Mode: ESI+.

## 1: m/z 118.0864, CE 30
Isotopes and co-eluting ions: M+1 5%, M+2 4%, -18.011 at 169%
INTENSE (over 20%)	55.0551 [C4H7+ (loss of CH5NO2)] / 58.0660 [C3H8N+ (loss of C2H4O2)] / 72.0815 [C4H10N+ (loss of CH2O2)] / 98.0968 / 100.1124 / 116.1071 / 118.0863 [C5H12NO2+ (precursor)]
MODERATE (5 to 20%)	56.0503 [C3H6N+ (loss of C2H6O2)] / 70.0658 [C4H8N+ (loss of CH4O2)] / 73.0848 / 81.0704 / 99.1001 / 100.0760 [C5H10NO+ (loss of H2O)] / 101.0600 [C5H9O2+ (loss of NH3)]
FAINT (up to 5%)	56.0584 / 59.0500 / 59.0738 / 71.0863 / 73.0766 / 83.0497 [C5H7O+ (loss of H2O + NH3)] / 101.1157 / 116.0708
Interpretation: The ion is C5H12NO2+. Retention time: 1.0 min.

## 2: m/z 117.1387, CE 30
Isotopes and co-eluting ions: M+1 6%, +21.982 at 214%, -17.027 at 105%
INTENSE (over 20%)	72.0815 [C4H10N+ (loss of C2H7N)]
MODERATE (5 to 20%)	55.0551 [C4H7+ (loss of C2H10N2)] / 56.0504 [C3H6N+ (loss of C3H11N)] / 58.0660 [C3H8N+ (loss of C3H9N)] / 70.0659 / 98.0968 / 100.0761 / 100.1124 [C6H14N+ (loss of NH3)] / 101.0601
FAINT (up to 5%)	73.0848 / 74.0971 / 83.0497
Interpretation: The ion is C6H17N2+. Class: Organonitrogen compounds. Retention time: 1.1 min.

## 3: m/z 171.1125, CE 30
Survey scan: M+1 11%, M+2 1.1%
INTENSE (over 20%)	171.1126 [C8H15N2O2+ (precursor)]
MODERATE (5 to 20%)	109.0650 [C7H9O+ (loss of CH6N2O)] / 125.1073 [C7H13N2+ (loss of CH2O2)] / 126.0913 [C7H12NO+ (loss of CH3NO)] / 142.0862 [C7H12NO2+ (loss of CH3N)] / 154.0861 [C8H12NO2+ (loss of NH3)]
FAINT (up to 5%)	72.0450 [C3H6NO+ (loss of C5H9NO)] / 72.0815 [C4H10N+ (loss of C4H5NO2)] / 81.0705 [C6H9+ (loss of C2H6N2O2)] / 83.0860 [C6H11+ (loss of C2H4N2O2)] / 86.0969 [C5H12N+ (loss of C3H3NO2)] / 89.0714 [C3H9N2O+ (loss of C5H6O)] / 100.1124 [C6H14N+ (loss of C2HNO2)] / 111.0443 [C6H7O2+ (loss of C2H8N2)] / 111.0808 [C7H11O+ (loss of CH4N2O)] / 114.0915 [C6H12NO+ (loss of C2H3NO)] / 123.0805 / 125.0963 / 126.1106 / 126.1278 / 153.0908 / 153.1020 [C8H13N2O+ (loss of H2O)]
Interpretation: The ion is C8H15N2O2+. Retention time: 1.3 min.

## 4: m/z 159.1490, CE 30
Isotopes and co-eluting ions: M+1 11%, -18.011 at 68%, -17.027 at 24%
INTENSE (over 20%)	53.0395 [C4H5+] / 70.0659 [C4H8N+ (loss of C4H11NO)] / 72.0815 [C4H10N+ (loss of C4H9NO)] / 89.1078 [C4H13N2+ (loss of C4H6O)] / 95.0495 / 105.0450 / 113.1075 [C6H13N2+ (loss of C2H6O)] / 114.0915 [C6H12NO+ (loss of C2H7N)] / 115.1231 [C6H15N2+ (loss of C2H4O)] / 141.0003 / 159.1490 [C8H19N2O+ (precursor)]
MODERATE (5 to 20%)	84.0814 [C5H10N+ (loss of C3H9NO)] / 86.0844 / 86.0970 [C5H12N+ (loss of C3H7NO)] / 91.1144 / 98.0968 [C6H12N+ (loss of C2H7NO)] / 100.0760 [C5H10NO+ (loss of C3H9N)] / 102.0917 [C5H12NO+ (loss of C3H7N)] / 112.0758 / 112.1123 [C7H14N+ (loss of CH5NO)] / 116.1072 [C6H14NO+ (loss of C2H5N)] / 142.1227 [C8H16NO+ (loss of NH3)]
Interpretation: Likely formula C8H18N2O ([M+H]+, ion C8H19N2O+). Retention time: 1.3 min.

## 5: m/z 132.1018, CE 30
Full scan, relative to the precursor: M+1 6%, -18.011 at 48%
INTENSE (over 20%)	86.0969 [C5H12N+ (loss of CH2O2)]
MODERATE (5 to 20%)	72.0815 [C4H10N+ (loss of C2H4O2)] / 84.0449 [C4H6NO+ (loss of C2H8O)] / 87.1003 / 88.0761 [C4H10NO+ (loss of C2H4O)] / 114.0915 [C6H12NO+ (loss of H2O)] / 116.0982 / 132.1019 [C6H14NO2+ (precursor)]
FAINT (up to 5%)	69.0706 / 70.0658
Interpretation: Likely formula C6H13NO2 ([M+H]+, ion C6H14NO2+). Class: Carboxylic acids and derivatives. Retention time: 1.8 min.
Candidates for C6H13NO2 [M+H]+, with the chance of each: Leucine, CC(C)CC(N)C(=O)O 0.30; Isoleucine, CCC(C)C(N)C(=O)O 0.05; none of these 0.65

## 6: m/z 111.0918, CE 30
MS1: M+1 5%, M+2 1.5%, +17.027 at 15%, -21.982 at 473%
INTENSE (over 20%)	111.0918 [C6H11N2+ (precursor)]
MODERATE (5 to 20%)	70.0658 [C4H8N+ (loss of C2H3N)]
FAINT (up to 5%)	55.0551 [C4H7+ (loss of C2H4N2)] / 56.0503 [C3H6N+ (loss of C3H5N)] / 59.0612 [C2H7N2+ (loss of C4H4)] / 67.0550 [C5H7+ (loss of CH4N2)] / 68.0502 [C4H6N+ (loss of C2H5N)] / 69.0454 [C3H5N2+ (loss of C3H6)] / 69.0706 [C5H9+ (loss of CH2N2)] / 71.0611 [C3H7N2+ (loss of C3H4)] / 82.0658 [C5H8N+ (loss of CH3N)] / 83.0609 [C4H7N2+ (loss of C2H4)] / 84.0813 [C5H10N+ (loss of HCN)] / 93.0451 / 93.0704 / 94.0656 [C6H8N+ (loss of NH3)] / 95.0607 [C5H7N2+ (loss of CH4)] / 96.0811 / 97.0764 [C5H9N2+ (loss of CH2)] / 109.0651 / 109.0762 / 109.1240
Interpretation: The ion is C6H11N2+. Retention time: 1.1 min.

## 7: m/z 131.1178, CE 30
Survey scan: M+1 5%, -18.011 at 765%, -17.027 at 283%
INTENSE (over 20%)	84.0449 / 86.0969 [C5H12N+ (loss of CH3NO)] / 88.0762 [C4H10NO+ (loss of C2H5N)]
MODERATE (5 to 20%)	72.0815 [C4H10N+ (loss of C2H5NO)] / 114.0915 [C6H12NO+ (loss of NH3)]
FAINT (up to 5%)	69.0706 / 70.0658 / 74.0244 / 84.0813 / 85.0483 / 87.0922 [C4H11N2+ (loss of C2H4O)] / 112.0758
Interpretation: The ion is C6H15N2O+. Class: Carboxylic acids and derivatives. Retention time: 1.2 min.

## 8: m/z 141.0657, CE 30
INTENSE (over 20%)	53.0395 [C4H5+ (loss of C2H4N2O2)] / 95.0495 / 123.0553 [C6H7N2O+ (loss of H2O)] / 139.0753 / 139.0942 / 139.1228 / 141.0656 [C6H9N2O2+ (precursor)]
MODERATE (5 to 20%)	58.0660 [C3H8N+ (loss of C3HNO2)] / 60.0452 [C2H6NO+ (loss of C4H3NO)] / 70.0658 [C4H8N+ (loss of C2HNO2)] / 72.0815 / 81.0453 [C4H5N2+ (loss of C2H4O2)] / 84.0449 [C4H6NO+ (loss of C2H3NO)] / 85.0289 [C4H5O2+ (loss of C2H4N2)] / 95.0607 [C5H7N2+ (loss of CH2O2)] / 95.0858 / 96.0811 / 97.0652 / 97.0764 [C5H9N2+ (loss of CO2)] / 100.0760 / 105.0450 [C6H5N2+ (loss of 2 H2O)] / 112.0996
Interpretation: Likely formula C6H8N2O2 ([M+H]+, ion C6H9N2O2+). Retention time: 1.7 min.
Candidates for C6H8N2O2 [M+H]+, with the chance of each: imidazole propionate, O=C(O)CCc1c[nH]cn1 0.19; none of these 0.81

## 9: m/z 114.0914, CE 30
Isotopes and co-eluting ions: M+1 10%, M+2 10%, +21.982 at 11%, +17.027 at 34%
INTENSE (over 20%)	70.0659 [C4H8N+ (loss of C2H4O)] / 72.0815 [C4H10N+ (loss of C2H2O)] / 96.0812 [C6H10N+ (loss of H2O)] / 114.0915 [C6H12NO+ (precursor)]
MODERATE (5 to 20%)	55.0551 [C4H7+ (loss of C2H5NO)] / 56.0504 [C3H6N+ (loss of C3H6O)] / 58.0660 [C3H8N+ (loss of C3H4O)] / 68.0502 [C4H6N+ (loss of C2H6O)] / 71.0611 / 74.0971 / 86.0606 [C4H8NO+ (loss of C2H4)] / 97.0845 / 98.0968
FAINT (up to 5%)	59.0613 / 69.0707 / 71.0692 / 79.0549 / 85.0766 / 97.0652 / 97.0763 / 112.0759 / 112.0952
Interpretation: The ion is C6H12NO+. Retention time: 1.1 min.

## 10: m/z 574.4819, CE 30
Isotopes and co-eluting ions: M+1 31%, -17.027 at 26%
INTENSE (over 20%)	67.0550 [C5H7+] / 69.0706 [C5H9+] / 81.0705 [C6H9+] / 83.0861 [C6H11+] / 93.0703 [C7H9+] / 95.0859 [C7H11+] / 97.1016 [C7H13+] / 107.0858 [C8H11+] / 109.1014 [C8H13+] / 121.1013 [C9H13+] / 123.1169 [C9H15+] / 133.1011 [C10H13+] / 135.1168 [C10H15+] / 137.1324 [C10H17+] / 147.1167 [C11H15+] / 149.1324 [C11H17+] / 173.1323 [C13H17+] / 279.2313 [C18H31O2+] / 334.2403 / 557.4554 [C36H61O4+ (loss of NH3)]
MODERATE (5 to 20%)	119.0857 [C9H11+] / 161.1323 [C12H17+]
Interpretation: Likely formula C36H60O4 ([M+NH4]+, ion C36H64NO4+). Retention time: 1.8 min.
Candidates for C36H60O4 [M+NH4]+, with the chance of each: CCC=CCC=CCC=CCCCCCCCC(=O)OC(C=CCC=CCCCCC)CCCCCCC(=O)O 0.11; CCC=CCC=CCC=CCCCCCCCC(=O)OC(C=CC=CCCCCCCCC(=O)O)CCCCC (in silico) 0.04; CCC=CCC=CCC=CCCCCCCCC(=O)OC(C)CCCC=CCC=CCCCCCCCC(=O)O 0.03; CCC=CCC=CCC=CCCCCCCCC(=O)OC(CCCCC=CCC=CCCCCC)CCC(=O)O 0.03; none of these 0.79

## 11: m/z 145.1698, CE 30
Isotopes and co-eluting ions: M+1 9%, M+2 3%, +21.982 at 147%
INTENSE (over 20%)	72.0815 [C4H10N+ (loss of C4H11N)] / 100.1124 [C6H14N+ (loss of C2H7N)]
MODERATE (5 to 20%)	58.0660 [C3H8N+ (loss of C5H13N)] / 101.1157 / 112.1123 / 145.1698 [C8H21N2+ (precursor)]
FAINT (up to 5%)	75.0924 / 98.0968 / 100.0219 / 121.9662 / 129.1386
Interpretation: Likely formula C8H20N2 ([M+H]+, ion C8H21N2+). Class: Organonitrogen compounds. Retention time: 1.2 min.
Candidates for C8H20N2 [M+H]+, with the chance of each: N,N'-diethylbutane-1,4-diamine, CCNCCCCNCC 0.32; none of these 0.68

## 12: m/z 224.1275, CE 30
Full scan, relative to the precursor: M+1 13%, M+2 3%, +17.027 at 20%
INTENSE (over 20%)	165.0545 [C9H9O3+ (loss of C3H9N)] / 224.1278 [C12H18NO3+ (precursor)]
MODERATE (5 to 20%)	58.0660 [C3H8N+] / 60.0816 [C3H10N+] / 84.0813 [C5H10N+] / 93.0703 [C7H9+] / 121.0649 [C8H9O+] / 184.8886
FAINT (up to 5%)	57.0707 / 62.9825 / 70.0659 / 72.0814 / 79.0549 [C6H7+] / 84.0449 [C4H6NO+] / 86.0969 / 118.9620 / 119.0493 [C8H7O+] / 123.0804 / 136.9724 / 166.0582 / 178.1224 [C11H16NO+ (loss of CH2O2)] / 179.1176
Interpretation: The ion is C12H18NO3+. Retention time: 1.1 min.

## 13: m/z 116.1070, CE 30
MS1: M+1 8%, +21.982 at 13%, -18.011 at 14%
INTENSE (over 20%)	72.0815 [C4H10N+ (loss of C2H4O)] / 98.0968 [C6H12N+ (loss of H2O)] / 100.1124
MODERATE (5 to 20%)	55.0551 [C4H7+ (loss of C2H7NO)] / 58.0660 [C3H8N+ (loss of C3H6O)] / 70.0659 [C4H8N+ (loss of C2H6O)] / 114.0915 / 116.1071 [C6H14NO+ (precursor)]
FAINT (up to 5%)	56.0504 / 71.0692 / 73.0849 / 74.0971 / 81.0705 / 98.0605 / 99.1002 / 100.0761 / 101.0601 / 114.1027
Interpretation: The ion is C6H14NO+. Retention time: 1.1 min.

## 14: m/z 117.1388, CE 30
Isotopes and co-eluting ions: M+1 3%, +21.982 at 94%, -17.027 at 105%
INTENSE (over 20%)	72.0815 [C4H10N+ (loss of C2H7N)] / 101.0600
MODERATE (5 to 20%)	55.0551 [C4H7+ (loss of C2H10N2)] / 56.0503 [C3H6N+ (loss of C3H11N)] / 58.0660 [C3H8N+ (loss of C3H9N)] / 70.0658 / 100.0760 / 100.1124 [C6H14N+ (loss of NH3)]
FAINT (up to 5%)	83.0497 / 98.0968
Interpretation: The ion is C6H17N2+. Class: Organonitrogen compounds. Retention time: 1.7 min.

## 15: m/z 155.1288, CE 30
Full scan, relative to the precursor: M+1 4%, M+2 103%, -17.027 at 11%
INTENSE (over 20%)	72.0815 [C4H10N+ (loss of C3H5N3)] / 85.0766 [C4H9N2+ (loss of C3H6N2)] / 112.0871 [C5H10N3+ (loss of C2H5N)] / 155.1290 [C7H15N4+ (precursor)]
MODERATE (5 to 20%)	58.0660 [C3H8N+ (loss of C4H7N3)] / 96.0812 [C6H10N+ (loss of CH5N3)] / 113.1075 [C6H13N2+ (loss of CH2N2)]
FAINT (up to 5%)	56.0503 [C3H6N+ (loss of C4H9N3)] / 70.0658 [C4H8N+ (loss of C3H7N3)] / 95.0859 / 97.0652 / 97.0763 [C5H9N2+ (loss of C2H6N2)] / 109.1014 / 110.0715 [C5H8N3+ (loss of C2H7N)] / 110.0966 / 111.0809 / 111.0920 [C6H11N2+ (loss of CH4N2)] / 125.1073 / 127.0866 / 137.0708 / 153.1021 / 153.1385
Interpretation: Likely formula C7H14N4 ([M+H]+, ion C7H15N4+). Retention time: 1.2 min.

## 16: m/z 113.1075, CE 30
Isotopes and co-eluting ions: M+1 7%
INTENSE (over 20%)	70.0659 [C4H8N+ (loss of C2H5N)] / 72.0815 [C4H10N+ (loss of C2H3N)] / 96.0812 [C6H10N+ (loss of NH3)] / 111.0919 / 113.1075 [C6H13N2+ (precursor)]
MODERATE (5 to 20%)	55.0551 [C4H7+ (loss of C2H6N2)] / 56.0504 [C3H6N+ (loss of C3H7N)] / 58.0660 [C3H8N+ (loss of C3H5N)] / 68.0502 [C4H6N+ (loss of C2H7N)] / 69.0707 [C5H9+ (loss of CH4N2)] / 71.0611 [C3H7N2+ (loss of C3H6)] / 79.0549 / 84.0813 [C5H10N+ (loss of CH3N)] / 86.0605 / 94.0655 / 95.0607 / 97.0651 / 97.0845 / 111.0555 / 111.0807
FAINT (up to 5%)	71.0692 / 71.0862 [C5H11+ (loss of CH2N2)]
Interpretation: The ion is C6H13N2+. Retention time: 1.6 min.

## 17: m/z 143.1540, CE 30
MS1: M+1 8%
INTENSE (over 20%)	72.0815 [C4H10N+ (loss of C4H9N)] / 98.0968 [C6H12N+ (loss of C2H7N)] / 100.1124 [C6H14N+ (loss of C2H5N)] / 120.0237
MODERATE (5 to 20%)	55.0551 [C4H7+ (loss of C4H12N2)] / 56.0504 [C3H6N+ (loss of C5H13N)] / 58.0660 [C3H8N+ (loss of C5H11N)] / 59.0612 [C2H7N2+ (loss of C6H12)] / 70.0658 [C4H8N+ (loss of C4H11N)] / 84.0449 / 85.0653 / 86.0606 / 86.0970 [C5H12N+ (loss of C3H7N)] / 97.0764 / 98.0606 / 123.0555 / 125.1074 / 126.0913 / 141.1385 / 143.1542 [C8H19N2+ (precursor)]
FAINT (up to 5%)	100.0760 / 121.9664
Interpretation: The ion is C8H19N2+. Retention time: 1.1 min.

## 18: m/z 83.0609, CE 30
INTENSE (over 20%)	83.0610 [C4H7N2+ (precursor)]
MODERATE (5 to 20%)	56.0504 [C3H6N+ (loss of HCN)]
FAINT (up to 5%)	55.0551 / 58.9986 / 81.0705
Interpretation: Likely formula C4H6N2 ([M+H]+, ion C4H7N2+). Retention time: 1.1 min.
Candidates for C4H6N2 [M+H]+, with the chance of each: Fomepizole, Cc1cn[nH]c1 0.22; 4-methylimidazole, Cc1cnc[nH]1 0.06; N-methylpyrazole, Cn1cccn1 0.03; none of these 0.69

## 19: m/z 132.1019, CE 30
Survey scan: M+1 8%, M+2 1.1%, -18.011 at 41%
INTENSE (over 20%)	72.0815 [C4H10N+ (loss of C2H4O2)] / 86.0969 [C5H12N+ (loss of CH2O2)] / 88.0761 [C4H10NO+ (loss of C2H4O)] / 114.0915 [C6H12NO+ (loss of H2O)]
MODERATE (5 to 20%)	70.0658 [C4H8N+ (loss of C2H6O2)] / 84.0449 [C4H6NO+ (loss of C2H8O)] / 116.0981 / 132.1018 [C6H14NO2+ (precursor)]
FAINT (up to 5%)	84.0813 / 86.0064 / 86.0605 / 87.1003 / 89.0795 / 112.0758 / 115.0948 / 116.0707 [C5H10NO2+ (loss of CH4)] / 130.0498 / 130.0862
Interpretation: Likely formula C6H13NO2 ([M+H]+, ion C6H14NO2+). Retention time: 1.0 min.
Candidates for C6H13NO2 [M+H]+, with the chance of each: 4-(2-Hydroxyethyl)morpholine, OCCN1CCOCC1 0.17; none of these 0.83

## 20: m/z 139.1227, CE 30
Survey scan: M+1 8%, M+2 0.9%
INTENSE (over 20%)	139.1228 [C8H15N2+ (precursor)]
FAINT (up to 5%)	51.0546 / 53.0395 [C4H5+ (loss of C4H10N2)] / 58.0659 [C3H8N+ (loss of C5H7N)] / 70.0659 [C4H8N+ (loss of C4H7N)] / 91.1156 / 95.0494 / 95.0610 [C5H7N2+ (loss of C3H8)] / 97.0201 / 97.0764 [C5H9N2+ (loss of C3H6)] / 98.0764 / 98.0968 [C6H12N+ (loss of C2H3N)] / 111.0920 [C6H11N2+ (loss of C2H4)] / 112.9613 / 122.0963 [C8H12N+ (loss of NH3)] / 123.0553
Interpretation: The ion is C8H15N2+. Retention time: 1.0 min.

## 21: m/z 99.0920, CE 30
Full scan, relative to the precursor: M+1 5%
INTENSE (over 20%)	56.0503 [C3H6N+ (loss of C2H5N)] / 71.0611 [C3H7N2+ (loss of C2H4)] / 99.0920 [C5H11N2+ (precursor)]
MODERATE (5 to 20%)	55.0551 [C4H7+ (loss of CH4N2)] / 58.0660 [C3H8N+ (loss of C2H3N)] / 72.0815 [C4H10N+ (loss of HCN)] / 82.0657 [C5H8N+ (loss of NH3)] / 97.0765
FAINT (up to 5%)	54.0347 [C3H4N+ (loss of C2H7N)] / 57.0707 / 70.0658 [C4H8N+ (loss of CH3N)] / 72.0451
Interpretation: Likely formula C5H10N2 ([M+H]+, ion C5H11N2+). Retention time: 1.0 min.

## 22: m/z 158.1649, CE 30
INTENSE (over 20%)	53.0395 [C4H5+] / 70.0658 [C4H8N+ (loss of C4H12N2)] / 72.0815 [C4H10N+ (loss of C4H10N2)] / 84.0813 [C5H10N+ (loss of C3H10N2)] / 89.1078 [C4H13N2+ (loss of C4H7N)] / 95.0495 / 113.1075 [C6H13N2+ (loss of C2H7N)] / 114.0915 / 115.1231 [C6H15N2+ (loss of C2H5N)] / 141.0003
MODERATE (5 to 20%)	58.0660 [C3H8N+] / 85.0766 [C4H9N2+ (loss of C4H11N)] / 86.0970 [C5H12N+ (loss of C3H8N2)] / 96.0812 / 98.0968 [C6H12N+ (loss of C2H8N2)] / 105.0450 / 112.1123 [C7H14N+ (loss of CH6N2)] / 114.1109 / 116.1071 / 142.1224 / 156.1494 / 158.1648 [C8H20N3+ (precursor)]
Interpretation: The ion is C8H20N3+. Retention time: 1.1 min.

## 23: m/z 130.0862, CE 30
INTENSE (over 20%)	84.0449 [C4H6NO+ (loss of C2H6O)] / 86.0969 [C5H12N+ (loss of CO2)]
MODERATE (5 to 20%)	62.9826 / 72.0815 [C4H10N+ (loss of C2H2O2)] / 74.0243 [C2H4NO2+ (loss of C4H8)] / 82.0657 [C5H8N+ (loss of CH4O2)] / 84.0813 [C5H10N+ (loss of CH2O2)] / 85.0482 / 87.0921 / 100.0760 [C5H10NO+ (loss of CH2O)] / 112.0759 [C6H10NO+ (loss of H2O)] / 114.0915 / 128.0706 / 130.0862 [C6H12NO2+ (precursor)]
FAINT (up to 5%)	56.0504 / 58.0660 / 70.0658 [C4H8N+ (loss of C2H4O2)] / 72.0451 [C3H6NO+ (loss of C3H6O)] / 85.0653 / 88.0762 [C4H10NO+ (loss of C2H2O)] / 112.1122 / 128.1434
Interpretation: Likely formula C6H11NO2 ([M+H]+, ion C6H12NO2+). Retention time: 1.3 min.

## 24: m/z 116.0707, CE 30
INTENSE (over 20%)	72.0815 [C4H10N+ (loss of CO2)] / 98.0968 / 100.1124
MODERATE (5 to 20%)	55.0551 [C4H7+ (loss of CH3NO2)] / 58.0660 [C3H8N+ (loss of C2H2O2)] / 70.0658 [C4H8N+ (loss of CH2O2)] / 74.0971 / 114.0915 / 116.0708 [C5H10NO2+ (precursor)]
FAINT (up to 5%)	56.0504 / 71.0692 / 73.0848 / 99.1001
Interpretation: Likely formula C5H9NO2 ([M+H]+, ion C5H10NO2+). Retention time: 1.2 min.
Candidates for C5H9NO2 [M+H]+, with the chance of each: Proline, O=C(O)C1CCCN1 0.06; 2-(prop-1-enylamino)acetic acid, CC=CNCC(=O)O 0.04; none of these 0.90

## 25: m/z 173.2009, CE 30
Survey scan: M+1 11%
INTENSE (over 20%)	100.1124 [C6H14N+ (loss of C4H11N)] / 128.1434 [C8H18N+ (loss of C2H7N)]
MODERATE (5 to 20%)	101.1158 / 171.1126 / 173.2011 [C10H25N2+ (precursor)]
FAINT (up to 5%)	58.0660 / 72.0815 / 86.0970 / 98.0968
Interpretation: Likely formula C10H24N2 ([M+H]+, ion C10H25N2+). Class: Organonitrogen compounds. Retention time: 1.1 min.
Candidates for C10H24N2 [M+H]+, with the chance of each: 1-N,1-N,3-N-triethylbutane-1,3-diamine, CCNC(C)CCN(CC)CC 0.14; none of these 0.86

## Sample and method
Source: Mus musculus gut microbiota
Mass spectrometer: Thermo Q Exactive Orbitrap
Study design: Fecal microbiota from mice were cultured anaerobically with 13C-labelled inulin or 13C-cellulose to trace fiber-derived metabolites. The design pairs each mouse sample across the two fibers, and the culture medium was analysed by stable isotope-resolved metabolomics.
Sample: time: 24 h; dose: 4 g/L; material: culture medium of fecal microbiota; method: HILIC positive mode; treatment: 13C-cellulose
Data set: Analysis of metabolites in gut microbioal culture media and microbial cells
